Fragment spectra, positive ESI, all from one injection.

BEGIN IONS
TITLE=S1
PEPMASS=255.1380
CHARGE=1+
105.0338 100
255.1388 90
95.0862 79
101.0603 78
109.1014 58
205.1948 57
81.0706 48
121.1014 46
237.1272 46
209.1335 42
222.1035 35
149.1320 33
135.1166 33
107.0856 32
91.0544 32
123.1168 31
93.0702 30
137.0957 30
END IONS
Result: The ion is C17H19O2+. (p = 0.99). Retention 339 s.
Peaks: 81.0706 C6H9+ (loss of C11H10O2) | 91.0544 C7H7+ (loss of C10H12O2) | 93.0702 C7H9+ (loss of C10H10O2) | 95.0862 C7H11+ (loss of C10H8O2) | 101.0603 C5H9O2+ (loss of C12H10) | 105.0338 C7H5O+ (loss of C10H14O) | 107.0856 C8H11+ (loss of C9H8O2) | 109.1014 C8H13+ (loss of C9H6O2) | 121.1014 C9H13+ (loss of C8H6O2) | 123.1168 C9H15+ (loss of C8H4O2) | 135.1166 C10H15+ (loss of C7H4O2) | 209.1335 C16H17+ (loss of CH2O2) | 255.1388 precursor

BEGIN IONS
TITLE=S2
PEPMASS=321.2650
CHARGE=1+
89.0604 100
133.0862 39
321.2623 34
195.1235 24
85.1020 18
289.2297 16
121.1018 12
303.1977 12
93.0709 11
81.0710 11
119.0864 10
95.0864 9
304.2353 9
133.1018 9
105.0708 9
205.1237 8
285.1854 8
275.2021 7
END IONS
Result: C17H37O5+; most likely C17H36O5 as [M+H]+. No structure assigned. Likely class: Organooxygen compounds. (p = 0.95). Retention 340 s.
Possible structures for C17H36O5 [M+H]+ (probability): 2-[2-[2-(2-nonoxyethoxy)ethoxy]ethoxy]ethanol, CCCCCCCCCOCCOCCOCCOCCO 0.17 | none of these 0.83
Peaks: 81.0710 C6H9+ | 85.1020 C6H13+ | 93.0709 C7H9+ | 95.0864 C7H11+ | 105.0708 C8H9+ | 119.0864 C9H11+ | 121.1018 C9H13+ | 133.1018 C10H13+ (loss of C7H24O5) | 195.1235 C8H19O5+ (loss of C9H18) | 321.2623 precursor

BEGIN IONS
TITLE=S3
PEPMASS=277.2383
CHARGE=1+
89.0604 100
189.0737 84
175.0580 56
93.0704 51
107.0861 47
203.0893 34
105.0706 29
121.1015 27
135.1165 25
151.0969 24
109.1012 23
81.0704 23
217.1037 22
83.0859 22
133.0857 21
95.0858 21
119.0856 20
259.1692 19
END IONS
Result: C15H33O4+; most likely C15H32O4 as [M+H]+. No structure assigned. (p = 0.97). Retention 341 s.
Possible structures for C15H32O4 [M+H]+ (probability): 2-[2-(2-nonoxyethoxy)ethoxy]ethanol, CCCCCCCCCOCCOCCOCCO 0.16 | none of these 0.84
Peaks: 81.0704 C6H9+ (loss of C9H24O4) | 83.0859 C6H11+ (loss of C9H22O4) | 93.0704 C7H9+ (loss of C8H24O4) | 95.0858 C7H11+ (loss of C8H22O4) | 105.0706 C8H9+ (loss of C7H24O4) | 107.0861 C8H11+ (loss of C7H22O4) | 109.1012 C8H13+ (loss of C7H20O4) | 119.0856 C9H11+ (loss of C6H22O4) | 121.1015 C9H13+ (loss of C6H20O4) | 135.1165 C10H15+ (loss of C5H18O4) | 151.0969 C6H15O4+ (loss of C9H18)

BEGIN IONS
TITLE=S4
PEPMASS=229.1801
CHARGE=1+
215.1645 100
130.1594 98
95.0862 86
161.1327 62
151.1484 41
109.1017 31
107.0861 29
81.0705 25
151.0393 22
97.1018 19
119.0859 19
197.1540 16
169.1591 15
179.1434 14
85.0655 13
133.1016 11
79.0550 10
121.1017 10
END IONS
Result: C13H25O3+; most likely C13H24O3 as [M+H]+. No structure assigned. Likely class: Fatty Acyls. (p = 0.95). Retention 343 s.
Peaks: 79.0550 C6H7+ (loss of C7H18O3) | 81.0705 C6H9+ (loss of C7H16O3) | 85.0655 C5H9O+ (loss of C8H16O2) | 95.0862 C7H11+ (loss of C6H14O3) | 97.1018 C7H13+ (loss of C6H12O3) | 107.0861 C8H11+ (loss of C5H14O3) | 109.1017 C8H13+ (loss of C5H12O3) | 119.0859 C9H11+ (loss of C4H14O3) | 121.1017 C9H13+ (loss of C4H12O3) | 133.1016 C10H13+ (loss of C3H12O3) | 151.1484 C11H19+ (loss of C2H6O3) | 161.1327 C12H17+ (loss of CH8O3) | 169.1591 C11H21O+ (loss of C2H4O2) | 179.1434 C12H19O+ (loss of CH6O2) | 197.1540 C12H21O2+ (loss of CH4O) | 215.1645 C12H23O3+ (loss of CH2)

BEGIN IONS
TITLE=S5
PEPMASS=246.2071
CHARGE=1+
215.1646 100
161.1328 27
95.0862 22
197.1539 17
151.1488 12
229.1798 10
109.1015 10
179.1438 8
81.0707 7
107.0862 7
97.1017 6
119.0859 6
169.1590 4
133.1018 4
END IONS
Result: C13H28NO3+; most likely C13H24O3 as [M+NH4]+. No structure assigned. (p = 0.96). Retention 343 s.
Possible structures for C13H24O3 [M+NH4]+ (probability): methyl 11-oxododecanoate, COC(=O)CCCCCCCCCC(C)=O 0.12 | none of these 0.88
Peaks: 81.0707 C6H9+ (loss of C7H19NO3) | 95.0862 C7H11+ (loss of C6H17NO3) | 97.1017 C7H13+ (loss of C6H15NO3) | 107.0862 C8H11+ (loss of C5H17NO3) | 109.1015 C8H13+ (loss of C5H15NO3) | 119.0859 C9H11+ (loss of C4H17NO3) | 133.1018 C10H13+ (loss of C3H15NO3) | 151.1488 C11H19+ (loss of C2H9NO3) | 161.1328 C12H17+ (loss of CH11NO3) | 169.1590 C11H21O+ (loss of C2H7NO2) | 179.1438 C12H19O+ (loss of CH9NO2) | 197.1539 C12H21O2+ (loss of CH7NO) | 215.1646 C12H23O3+ (loss of CH5N)

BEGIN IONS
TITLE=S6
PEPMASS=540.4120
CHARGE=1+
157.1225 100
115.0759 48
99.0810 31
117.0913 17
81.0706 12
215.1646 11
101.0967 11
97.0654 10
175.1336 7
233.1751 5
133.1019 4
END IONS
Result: C27H58NO9+; most likely C27H54O9 as [M+NH4]+. No structure assigned. Likely class: Organooxygen compounds. (p = 0.97). Retention 343 s.
Possible structures for C27H54O9 [M+NH4]+ (probability): C=CCOCC(C)OCC(C)OCC(C)OCC(C)OCC(C)OCC(C)OCC(C)OCC(C)O (in silico) 0.20 | none of these 0.80
Peaks: 81.0706 C6H9+ | 97.0654 C6H9O+ | 99.0810 C6H11O+ | 101.0967 C6H13O+ | 115.0759 C6H11O2+ | 117.0913 C6H13O2+ | 133.1019 C10H13+ | 157.1225 C9H17O2+ | 175.1336 C9H19O3+ | 215.1646 C12H23O3+ | 233.1751 C12H25O4+

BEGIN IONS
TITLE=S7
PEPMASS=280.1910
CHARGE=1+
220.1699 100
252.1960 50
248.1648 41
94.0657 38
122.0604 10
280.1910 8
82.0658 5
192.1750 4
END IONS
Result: C16H26NO3+; most likely C16H25NO3 as [M+H]+. No structure assigned. (p = 0.98). Retention 344 s.
Peaks: 82.0658 C5H8N+ (loss of C11H18O3) | 94.0657 C6H8N+ (loss of C10H18O3) | 122.0604 C7H8NO+ (loss of C9H18O2) | 192.1750 C13H22N+ (loss of C3H4O3) | 220.1699 C14H22NO+ (loss of C2H4O2) | 248.1648 C15H22NO2+ (loss of CH4O) | 252.1960 C15H26NO2+ (loss of CO) | 280.1910 precursor

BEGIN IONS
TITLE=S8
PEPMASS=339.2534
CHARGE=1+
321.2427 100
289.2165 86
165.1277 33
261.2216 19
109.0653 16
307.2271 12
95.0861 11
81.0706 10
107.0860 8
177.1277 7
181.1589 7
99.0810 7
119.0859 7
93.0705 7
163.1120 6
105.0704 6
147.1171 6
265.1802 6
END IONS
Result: C20H35O4+; most likely C20H34O4 as [M+H]+. No structure assigned. (p = 0.99). Retention 346 s.
Peaks: 81.0706 C6H9+ | 93.0705 C7H9+ | 95.0861 C7H11+ | 99.0810 C6H11O+ | 105.0704 C8H9+ | 107.0860 C8H11+ | 109.0653 C7H9O+ | 119.0859 C9H11+ | 147.1171 C11H15+ (loss of C9H20O4) | 163.1120 C11H15O+ (loss of C9H20O3) | 165.1277 C11H17O+ (loss of C9H18O3) | 177.1277 C12H17O+ (loss of C8H18O3) | 181.1589 C12H21O+ (loss of C8H14O3) | 261.2216 C18H29O+ (loss of C2H6O3) | 265.1802 C16H25O3+ (loss of C4H10O) | 289.2165 C19H29O2+ (loss of CH6O2) | 307.2271 C19H31O3+ (loss of CH4O) | 321.2427 C20H33O3+ (loss of H2O)

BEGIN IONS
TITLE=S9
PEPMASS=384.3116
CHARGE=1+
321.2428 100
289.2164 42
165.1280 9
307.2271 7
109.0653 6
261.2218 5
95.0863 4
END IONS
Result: C22H42NO4+; most likely C22H38O4 as [M+NH4]+. No structure assigned. (p = 0.94). Retention 346 s.
Peaks: 95.0863 C7H11+ | 109.0653 C7H9O+ | 165.1280 C11H17O+ | 289.2164 C19H29O2+ (loss of C3H13NO2) | 307.2271 C19H31O3+ (loss of C3H11NO) | 321.2428 C20H33O3+ (loss of C2H9NO)

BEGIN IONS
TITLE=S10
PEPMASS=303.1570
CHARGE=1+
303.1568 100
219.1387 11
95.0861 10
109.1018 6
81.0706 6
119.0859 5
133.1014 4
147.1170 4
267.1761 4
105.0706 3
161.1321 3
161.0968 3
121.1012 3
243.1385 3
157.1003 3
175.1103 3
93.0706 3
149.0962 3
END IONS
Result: C16H24NaO4+; most likely C16H24O4 as [M+Na]+. No structure assigned. (p = 0.98). Retention 352 s.
Peaks: 81.0706 C6H9+ | 93.0706 C7H9+ | 95.0861 C7H11+ | 105.0706 C8H9+ (loss of C8H15NaO4) | 109.1018 C8H13+ (loss of C8H11NaO4) | 119.0859 C9H11+ (loss of C7H13NaO4) | 121.1012 C9H13+ (loss of C7H11NaO4) | 133.1014 C10H13+ (loss of C6H11NaO4) | 147.1170 C11H15+ (loss of C5H9NaO4) | 149.0962 C10H13O+ (loss of C6H11NaO3) | 161.0968 C11H13O+ (loss of C5H11NaO3) | 175.1103 C10H16NaO+ (loss of C6H8O3) | 219.1387 C14H19O2+ (loss of C2H5NaO2) | 243.1385 C16H19O2+ (loss of H5NaO2) | 303.1568 precursor

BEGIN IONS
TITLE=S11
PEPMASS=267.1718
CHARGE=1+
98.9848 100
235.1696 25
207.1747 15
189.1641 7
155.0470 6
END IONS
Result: C12H28O4P+; most likely C12H27O4P as [M+H]+. No structure assigned. (p = 0.90). Retention 362 s.
Possible structures for C12H27O4P [M+H]+ (probability): Tributyl phosphate, CCCCOP(=O)(OCCCC)OCCCC 0.16 | none of these 0.84
Peaks: 98.9848 H4O4P+ (loss of C12H24) | 155.0470 C4H12O4P+ (loss of C8H16)

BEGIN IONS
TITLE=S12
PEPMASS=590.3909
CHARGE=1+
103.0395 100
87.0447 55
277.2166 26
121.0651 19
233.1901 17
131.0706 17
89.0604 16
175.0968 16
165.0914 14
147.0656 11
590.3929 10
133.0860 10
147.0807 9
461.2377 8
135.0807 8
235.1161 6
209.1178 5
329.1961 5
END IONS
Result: C30H56NO10+; most likely C30H52O10 as [M+NH4]+. No structure assigned. Likely class: Benzene and substituted derivatives. (p = 0.99). Retention 375 s.
Possible structures for C30H52O10 [M+NH4]+ (probability): CC(C)(C)CC(C)(C)c1ccc(OCCOCCOCCOCCOCCOCCOCCOCC(=O)O)cc1 (in silico) 0.18 | CCCCCCCCc1ccc(OCCOCCOCCOCCOCCOCCOCCOCC(=O)O)cc1 0.07 | none of these 0.75
Peaks: 87.0447 C4H7O2+ | 89.0604 C4H9O2+ | 103.0395 C4H7O3+ | 121.0651 C8H9O+ | 131.0706 C6H11O3+ | 133.0860 C6H13O3+ | 135.0807 C9H11O+ | 147.0656 C6H11O4+ | 147.0807 C10H11O+ | 165.0914 C10H13O2+ | 175.0968 C8H15O4+ | 209.1178 C12H17O3+ | 233.1901 C16H25O+ | 277.2166 C18H29O2+ | 329.1961 C17H29O6+ | 590.3929 precursor

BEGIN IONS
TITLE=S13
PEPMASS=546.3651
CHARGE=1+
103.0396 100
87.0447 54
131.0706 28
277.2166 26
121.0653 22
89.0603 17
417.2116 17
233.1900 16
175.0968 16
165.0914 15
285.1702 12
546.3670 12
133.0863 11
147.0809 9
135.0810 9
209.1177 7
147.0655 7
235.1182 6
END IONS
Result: C28H52NO9+; most likely C28H48O9 as [M+NH4]+. No structure assigned. Likely class: Benzene and substituted derivatives. (p = 1.00). Retention 377 s.
Possible structures for C28H48O9 [M+NH4]+ (probability): CC(C)(C)CC(C)(C)c1ccc(OCCOCCOCCOCCOCCOCCOCC(=O)O)cc1 (in silico) 0.22 | CCCCCCCCc1ccc(OCCOCCOCCOCCOCCOCCOCC(=O)O)cc1 0.06 | none of these 0.72
Peaks: 87.0447 C4H7O2+ | 89.0603 C4H9O2+ | 103.0396 C4H7O3+ | 121.0653 C8H9O+ | 131.0706 C6H11O3+ | 133.0863 C6H13O3+ | 135.0810 C9H11O+ | 147.0655 C6H11O4+ | 147.0809 C10H11O+ | 165.0914 C10H13O2+ | 175.0968 C8H15O4+ | 209.1177 C12H17O3+ | 235.1182 C10H19O6+ | 277.2166 C18H29O2+ | 285.1702 C15H25O5+ | 546.3670 precursor

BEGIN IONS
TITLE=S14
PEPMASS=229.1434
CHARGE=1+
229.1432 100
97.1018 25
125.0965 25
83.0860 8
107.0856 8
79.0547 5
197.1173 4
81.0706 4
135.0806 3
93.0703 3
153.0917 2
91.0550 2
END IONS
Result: The ion is C12H21O4+. (p = 1.00). Retention 378 s.
Peaks: 79.0547 C6H7+ (loss of C6H14O4) | 81.0706 C6H9+ (loss of C6H12O4) | 83.0860 C6H11+ (loss of C6H10O4) | 91.0550 C7H7+ (loss of C5H14O4) | 93.0703 C7H9+ (loss of C5H12O4) | 97.1018 C7H13+ (loss of C5H8O4) | 107.0856 C8H11+ (loss of C4H10O4) | 125.0965 C8H13O+ (loss of C4H8O3) | 135.0806 C9H11O+ (loss of C3H10O3) | 153.0917 C9H13O2+ (loss of C3H8O2) | 197.1173 C11H17O3+ (loss of CH4O) | 229.1432 precursor

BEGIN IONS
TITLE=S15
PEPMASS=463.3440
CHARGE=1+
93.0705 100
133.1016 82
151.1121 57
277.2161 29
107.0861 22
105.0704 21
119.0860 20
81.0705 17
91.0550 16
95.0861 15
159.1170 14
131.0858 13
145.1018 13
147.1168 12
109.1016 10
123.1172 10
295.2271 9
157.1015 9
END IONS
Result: C28H47O5+ fits the precursor and fragments; [M+H]+ of C28H46O5. Structure not assigned. Retention 381 s.
Peaks: 81.0705 C6H9+ | 91.0550 C7H7+ | 93.0705 C7H9+ | 95.0861 C7H11+ | 105.0704 C8H9+ | 107.0861 C8H11+ | 109.1016 C8H13+ | 119.0860 C9H11+ | 123.1172 C9H15+ | 131.0858 C10H11+ | 133.1016 C10H13+ | 145.1018 C11H13+ | 147.1168 C11H15+ | 151.1121 C10H15O+ | 157.1015 C12H13+ | 159.1170 C12H15+ | 295.2271 C18H31O3+ (loss of C10H16O2)

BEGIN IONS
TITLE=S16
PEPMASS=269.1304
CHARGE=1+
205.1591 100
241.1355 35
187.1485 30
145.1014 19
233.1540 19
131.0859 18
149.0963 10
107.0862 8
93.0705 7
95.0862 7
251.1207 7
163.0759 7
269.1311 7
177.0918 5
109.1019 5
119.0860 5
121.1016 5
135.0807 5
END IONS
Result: The ion is C15H22ClO2+. (p = 0.96). Retention 384 s.
Peaks: 93.0705 C7H9+ (loss of C8H13ClO2) | 95.0862 C7H11+ (loss of C8H11ClO2) | 107.0862 C8H11+ (loss of C7H11ClO2) | 109.1019 C8H13+ (loss of C7H9ClO2) | 119.0860 C9H11+ (loss of C6H11ClO2) | 121.1016 C9H13+ (loss of C6H9ClO2) | 131.0859 C10H11+ (loss of C5H11ClO2) | 135.0807 C9H11O+ (loss of C6H11ClO) | 145.1014 C11H13+ (loss of C4H9ClO2) | 149.0963 C10H13O+ (loss of C5H9ClO) | 163.0759 C10H11O2+ (loss of C5H11Cl) | 177.0918 C11H13O2+ (loss of C4H9Cl) | 187.1485 C14H19+ (loss of CH3ClO2) | 205.1591 C14H21O+ (loss of CHClO) | 233.1540 C15H21O2+ (loss of HCl) | 241.1355 C14H22ClO+ (loss of CO) | 251.1207 C15H20ClO+ (loss of H2O) | 269.1311 precursor

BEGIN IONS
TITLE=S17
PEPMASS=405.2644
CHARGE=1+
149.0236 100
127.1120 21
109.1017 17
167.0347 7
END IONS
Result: C24H37O5+; most likely C24H36O5 as [M+H]+. No structure assigned. Likely class: Benzene and substituted derivatives. (p = 0.98). Retention 386 s.
Possible structures for C24H36O5 [M+H]+ (probability): 2-O-octanoyl 1-O-octyl benzene-1,2-dicarboxylate, CCCCCCCCOC(=O)c1ccccc1C(=O)OC(=O)CCCCCCC 0.07 | CCCCC(CC)COC(=O)c1ccccc1C(=O)OCC(CC)CCC(C)=O (in silico) 0.05 | CCCCCCCCOC(=O)c1ccccc1C(=O)OCCCCCCCC=O (in silico) 0.03 | none of these 0.85
Peaks: 109.1017 C8H13+ | 127.1120 C8H15O+ | 149.0236 C8H5O3+ | 167.0347 C8H7O4+

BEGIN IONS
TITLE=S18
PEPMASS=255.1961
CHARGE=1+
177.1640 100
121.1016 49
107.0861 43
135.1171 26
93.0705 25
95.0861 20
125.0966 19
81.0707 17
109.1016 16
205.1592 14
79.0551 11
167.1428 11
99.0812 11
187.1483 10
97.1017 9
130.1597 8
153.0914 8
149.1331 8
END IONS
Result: The ion is C15H27O3+. (p = 1.00). Retention 386 s.
Peaks: 79.0551 C6H7+ (loss of C9H20O3) | 81.0707 C6H9+ (loss of C9H18O3) | 93.0705 C7H9+ (loss of C8H18O3) | 95.0861 C7H11+ (loss of C8H16O3) | 97.1017 C7H13+ (loss of C8H14O3) | 99.0812 C6H11O+ (loss of C9H16O2) | 107.0861 C8H11+ (loss of C7H16O3) | 109.1016 C8H13+ (loss of C7H14O3) | 121.1016 C9H13+ (loss of C6H14O3) | 125.0966 C8H13O+ (loss of C7H14O2) | 135.1171 C10H15+ (loss of C5H12O3) | 149.1331 C11H17+ (loss of C4H10O3) | 153.0914 C9H13O2+ (loss of C6H14O) | 177.1640 C13H21+ (loss of C2H6O3) | 187.1483 C14H19+ (loss of CH8O3) | 205.1592 C14H21O+ (loss of CH6O2)

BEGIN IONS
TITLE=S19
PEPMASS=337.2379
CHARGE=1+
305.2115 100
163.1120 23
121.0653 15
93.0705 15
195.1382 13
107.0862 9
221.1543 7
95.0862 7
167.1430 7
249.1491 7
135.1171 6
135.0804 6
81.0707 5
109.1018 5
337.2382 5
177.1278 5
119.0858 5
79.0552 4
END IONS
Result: The ion is C20H33O4+. (p = 1.00). Retention 388 s.
Peaks: 79.0552 C6H7+ | 81.0707 C6H9+ | 93.0705 C7H9+ | 95.0862 C7H11+ | 107.0862 C8H11+ | 109.1018 C8H13+ | 119.0858 C9H11+ | 121.0653 C8H9O+ | 135.0804 C9H11O+ | 135.1171 C10H15+ | 163.1120 C11H15O+ (loss of C9H18O3) | 167.1430 C11H19O+ (loss of C9H14O3) | 177.1278 C12H17O+ (loss of C8H16O3) | 195.1382 C12H19O2+ (loss of C8H14O2) | 221.1543 C14H21O2+ (loss of C6H12O2) | 249.1491 C15H21O3+ (loss of C5H12O) | 305.2115 C19H29O3+ (loss of CH4O) | 337.2382 precursor

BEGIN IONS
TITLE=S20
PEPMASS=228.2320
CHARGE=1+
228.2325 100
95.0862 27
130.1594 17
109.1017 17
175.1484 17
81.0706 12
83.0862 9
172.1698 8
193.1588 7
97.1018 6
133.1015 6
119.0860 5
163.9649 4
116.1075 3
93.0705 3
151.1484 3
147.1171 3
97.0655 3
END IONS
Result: C14H30NO+; most likely C14H29NO as [M+H]+. No structure assigned. (p = 0.92). Retention 398 s.
Possible structures for C14H29NO [M+H]+ (probability): 2-aminotetradec-3-en-1-ol, CCCCCCCCCCC=CC(N)CO 0.26 | none of these 0.74
Peaks: 81.0706 C6H9+ (loss of C8H21NO) | 83.0862 C6H11+ (loss of C8H19NO) | 93.0705 C7H9+ (loss of C7H21NO) | 95.0862 C7H11+ (loss of C7H19NO) | 97.0655 C6H9O+ (loss of C8H21N) | 97.1018 C7H13+ (loss of C7H17NO) | 109.1017 C8H13+ (loss of C6H17NO) | 116.1075 C6H14NO+ (loss of C8H16) | 130.1594 C8H20N+ (loss of C6H10O) | 151.1484 C11H19+ (loss of C3H11NO) | 172.1698 C10H22NO+ (loss of C4H8) | 228.2325 precursor

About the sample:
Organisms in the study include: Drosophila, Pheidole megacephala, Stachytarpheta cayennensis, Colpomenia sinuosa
Instrument: Q Exactive
Latitude and longitude as deposited: 21.65 N, 158.07 W
Material: seawater dissolved organic matter
Method: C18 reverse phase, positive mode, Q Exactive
Extract: methanol (100%)
Title: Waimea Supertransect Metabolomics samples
